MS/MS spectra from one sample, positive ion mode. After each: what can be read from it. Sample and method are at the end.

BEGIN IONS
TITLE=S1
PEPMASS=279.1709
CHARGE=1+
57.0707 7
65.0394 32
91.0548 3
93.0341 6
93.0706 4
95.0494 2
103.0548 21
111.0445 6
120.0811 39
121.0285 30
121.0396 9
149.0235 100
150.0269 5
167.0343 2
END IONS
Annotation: Likely formula C15H22N2O3 ([M+H]+, ion C15H23N2O3+). Likely class: Carboxylic acids and derivatives. Retention time: 13.7 min.
Peak formulas, by exact mass: 57.0707 C4H9+; 65.0394 C5H5+; 93.0341 C6H5O+ (loss of C9H18N2O2); 93.0706 C7H9+ (loss of C8H14N2O3); 103.0548 C8H7+ (loss of C7H16N2O3); 111.0445 C6H7O2+ (loss of C9H16N2O); 120.0811 C8H10N+ (loss of C7H13NO3); 121.0285 C7H5O2+ (loss of C8H18N2O); 121.0396 C6H5N2O+ (loss of C9H18O2); 149.0235 C8H5O3+ (loss of C7H18N2)
Candidates for C15H22N2O3 [M+H]+, with the chance of each: 5% H-Leu-Phe-OH, CC(C)CC(N)C(=O)NC(Cc1ccccc1)C(=O)O; 5% H-Phe-Leu-OH, CC(C)CC(NC(=O)C(N)Cc1ccccc1)C(=O)O; 90% not listed

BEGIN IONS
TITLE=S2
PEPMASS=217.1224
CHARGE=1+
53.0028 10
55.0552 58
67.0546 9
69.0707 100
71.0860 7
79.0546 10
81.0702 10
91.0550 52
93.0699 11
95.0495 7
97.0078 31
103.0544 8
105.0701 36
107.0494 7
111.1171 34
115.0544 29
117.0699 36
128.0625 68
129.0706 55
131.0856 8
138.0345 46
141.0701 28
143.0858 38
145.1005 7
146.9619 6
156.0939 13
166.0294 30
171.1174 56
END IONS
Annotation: The ion is C14H17O2+. Retention time: 16.3 min.
Peak formulas, by exact mass: 53.0028 C3HO+ (loss of C11H16O); 55.0552 C4H7+ (loss of C10H10O2); 67.0546 C5H7+ (loss of C9H10O2); 69.0707 C5H9+ (loss of C9H8O2); 71.0860 C5H11+ (loss of C9H6O2); 79.0546 C6H7+ (loss of C8H10O2); 81.0702 C6H9+ (loss of C8H8O2); 91.0550 C7H7+ (loss of C7H10O2); 93.0699 C7H9+ (loss of C7H8O2); 95.0495 C6H7O+ (loss of C8H10O); 103.0544 C8H7+ (loss of C6H10O2); 105.0701 C8H9+ (loss of C6H8O2); 107.0494 C7H7O+ (loss of C7H10O); 115.0544 C9H7+ (loss of C5H10O2); 117.0699 C9H9+ (loss of C5H8O2); 128.0625 C10H8+•; 129.0706 C10H9+ (loss of C4H8O2); 131.0856 C10H11+ (loss of C4H6O2); 141.0701 C11H9+ (loss of C3H8O2); 143.0858 C11H11+ (loss of C3H6O2); 156.0939 C12H12+•; 171.1174 C13H15+ (loss of CH2O2)

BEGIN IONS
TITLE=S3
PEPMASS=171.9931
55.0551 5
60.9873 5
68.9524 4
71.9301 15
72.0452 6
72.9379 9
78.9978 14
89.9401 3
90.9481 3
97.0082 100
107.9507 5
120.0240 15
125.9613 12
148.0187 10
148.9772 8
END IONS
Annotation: No annotation. Retention time: 12.4 min.

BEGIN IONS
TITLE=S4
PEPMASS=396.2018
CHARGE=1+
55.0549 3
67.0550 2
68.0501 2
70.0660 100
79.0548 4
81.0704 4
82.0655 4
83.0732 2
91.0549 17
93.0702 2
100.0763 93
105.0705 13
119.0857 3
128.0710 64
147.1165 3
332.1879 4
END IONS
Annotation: Likely formula C20H29NO7 ([M+H]+, ion C20H30NO7+). Retention time: 12.4 min.
Peak formulas, by exact mass: 70.0660 C4H8N+; 82.0655 C5H8N+; 91.0549 C7H7+; 100.0763 C5H10NO+; 105.0705 C8H9+; 128.0710 C6H10NO2+

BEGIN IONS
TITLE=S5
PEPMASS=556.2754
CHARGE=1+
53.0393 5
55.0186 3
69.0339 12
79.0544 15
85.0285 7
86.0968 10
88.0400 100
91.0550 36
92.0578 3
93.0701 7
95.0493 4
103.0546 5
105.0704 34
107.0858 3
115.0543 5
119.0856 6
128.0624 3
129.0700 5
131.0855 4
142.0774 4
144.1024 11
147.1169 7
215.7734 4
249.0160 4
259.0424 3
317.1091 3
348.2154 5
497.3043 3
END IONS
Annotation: Likely formula C27H41NO11 ([M+H]+, ion C27H42NO11+). Retention time: 16.3 min.
Peak formulas, by exact mass: 53.0393 C4H5+; 69.0339 C4H5O+; 79.0544 C6H7+; 85.0285 C4H5O2+; 86.0968 C5H12N+; 88.0400 C3H6NO2+; 91.0550 C7H7+; 93.0701 C7H9+; 95.0493 C6H7O+; 103.0546 C8H7+; 105.0704 C8H9+; 115.0543 C9H7+; 119.0856 C9H11+; 129.0700 C10H9+; 131.0855 C10H11+; 144.1024 C7H14NO2+; 147.1169 C11H15+

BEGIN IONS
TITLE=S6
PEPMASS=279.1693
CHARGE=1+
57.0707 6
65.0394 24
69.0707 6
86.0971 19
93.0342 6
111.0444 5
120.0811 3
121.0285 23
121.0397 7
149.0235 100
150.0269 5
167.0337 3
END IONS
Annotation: Likely formula C15H22N2O3 ([M+H]+, ion C15H23N2O3+). Retention time: 12.4 min.
Peak formulas, by exact mass: 57.0707 C4H9+; 65.0394 C5H5+; 69.0707 C5H9+; 86.0971 C5H12N+ (loss of C10H11NO3); 93.0342 C6H5O+ (loss of C9H18N2O2); 111.0444 C6H7O2+ (loss of C9H16N2O); 121.0285 C7H5O2+ (loss of C8H18N2O); 121.0397 C6H5N2O+ (loss of C9H18O2); 149.0235 C8H5O3+ (loss of C7H18N2)
Candidates for C15H22N2O3 [M+H]+, with the chance of each: 5% H-Leu-Phe-OH, CC(C)CC(N)C(=O)NC(Cc1ccccc1)C(=O)O; 5% H-Phe-Leu-OH, CC(C)CC(NC(=O)C(N)Cc1ccccc1)C(=O)O; 90% not listed

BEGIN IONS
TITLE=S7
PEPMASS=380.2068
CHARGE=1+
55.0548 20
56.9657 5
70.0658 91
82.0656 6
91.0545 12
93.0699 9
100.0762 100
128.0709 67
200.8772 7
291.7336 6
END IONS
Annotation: Likely formula C20H29NO6 ([M+H]+, ion C20H30NO6+). Retention time: 13.1 min.
Peak formulas, by exact mass: 55.0548 C4H7+; 70.0658 C4H8N+; 82.0656 C5H8N+; 91.0545 C7H7+; 93.0699 C7H9+; 100.0762 C5H10NO+; 128.0709 C6H10NO2+
Candidates for C20H29NO6 [M+H]+, with the chance of each: 20% CC1=CCCC2(C)OC2C2OC(=O)C(CN3CCCC3C(=O)O)C2CC1O; 12% CC1=CCCC(CO)=CC(O)C2C(C1)OC(=O)C2CN1CCCC1C(=O)O; 9% CC1=CCCC2(C)OC2C2OC(=O)C(CN3CCCC3C(=O)O)C2C(O)C1 (in silico); 59% not listed

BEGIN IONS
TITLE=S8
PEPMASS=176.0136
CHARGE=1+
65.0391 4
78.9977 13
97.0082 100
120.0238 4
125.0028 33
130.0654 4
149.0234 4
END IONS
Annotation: Unassigned. Retention time: 13.4 min.

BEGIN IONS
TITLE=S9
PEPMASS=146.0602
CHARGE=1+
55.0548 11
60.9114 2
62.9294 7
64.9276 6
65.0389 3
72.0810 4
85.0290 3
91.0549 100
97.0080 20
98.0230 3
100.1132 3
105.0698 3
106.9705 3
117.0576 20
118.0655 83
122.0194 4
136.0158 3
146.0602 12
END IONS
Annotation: The ion is C9H8NO+. Retention time: 15.6 min.
Peak formulas, by exact mass: 91.0549 C7H7+ (loss of C2HNO); 117.0576 C8H7N+•; 118.0655 C8H8N+ (loss of CO); 146.0602 C9H8NO+ precursor

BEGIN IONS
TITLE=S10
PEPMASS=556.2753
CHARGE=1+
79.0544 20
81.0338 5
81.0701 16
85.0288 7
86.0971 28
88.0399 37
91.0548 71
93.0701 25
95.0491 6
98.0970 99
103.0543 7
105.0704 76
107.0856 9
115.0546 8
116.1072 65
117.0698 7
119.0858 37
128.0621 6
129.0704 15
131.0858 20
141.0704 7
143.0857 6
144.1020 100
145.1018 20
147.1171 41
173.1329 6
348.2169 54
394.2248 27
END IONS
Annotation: Likely formula C27H41NO11 ([M+H]+, ion C27H42NO11+). Retention time: 14.4 min.
Peak formulas, by exact mass: 79.0544 C6H7+; 81.0338 C5H5O+; 81.0701 C6H9+; 85.0288 C4H5O2+; 86.0971 C5H12N+; 88.0399 C3H6NO2+; 91.0548 C7H7+; 93.0701 C7H9+; 95.0491 C6H7O+; 98.0970 C6H12N+; 103.0543 C8H7+; 105.0704 C8H9+; 107.0856 C8H11+; 115.0546 C9H7+; 116.1072 C6H14NO+; 117.0698 C9H9+; 119.0858 C9H11+; 129.0704 C10H9+; 131.0858 C10H11+; 141.0704 C11H9+; 143.0857 C11H11+; 144.1020 C7H14NO2+; 145.1018 C11H13+; 147.1171 C11H15+; 173.1329 C13H17+; 348.2169 C20H30NO4+

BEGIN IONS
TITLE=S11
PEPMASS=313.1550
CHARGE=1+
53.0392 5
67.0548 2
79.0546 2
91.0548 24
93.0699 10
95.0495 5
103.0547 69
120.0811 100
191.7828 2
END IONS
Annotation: Level 2: Phe-Phe | C18H20N2O3 | [M+H]+ | NC(Cc1ccccc1)C(=O)NC(Cc1ccccc1)C(=O)O Isomers are not excluded. Retention time: 15.6 min.
Peak formulas, by exact mass: 91.0548 C7H7+ benzyl/tropylium; 93.0699 C7H9+; 95.0495 C6H7O+; 103.0547 C8H7+; 120.0811 C8H10N+ phenylalanine immonium

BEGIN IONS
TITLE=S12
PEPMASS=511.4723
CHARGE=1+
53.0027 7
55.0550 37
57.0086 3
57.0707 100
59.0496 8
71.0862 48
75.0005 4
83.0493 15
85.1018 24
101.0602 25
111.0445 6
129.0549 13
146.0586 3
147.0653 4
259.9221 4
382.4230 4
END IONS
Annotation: The ion is C32H63O4+. Retention time: 12.4 min.
Peak formulas, by exact mass: 53.0027 C3HO+; 55.0550 C4H7+; 57.0707 C4H9+; 59.0496 C3H7O+; 71.0862 C5H11+; 83.0493 C5H7O+; 85.1018 C6H13+; 101.0602 C5H9O2+; 111.0445 C6H7O2+; 129.0549 C6H9O3+

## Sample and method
MS platform: Thermo-Fisher Q-Orbitrap MS/MS
Preparation in this study: UHPLC-Q-Exactive Orbitrap MS/MS of Chinese medicine extracts.
Study: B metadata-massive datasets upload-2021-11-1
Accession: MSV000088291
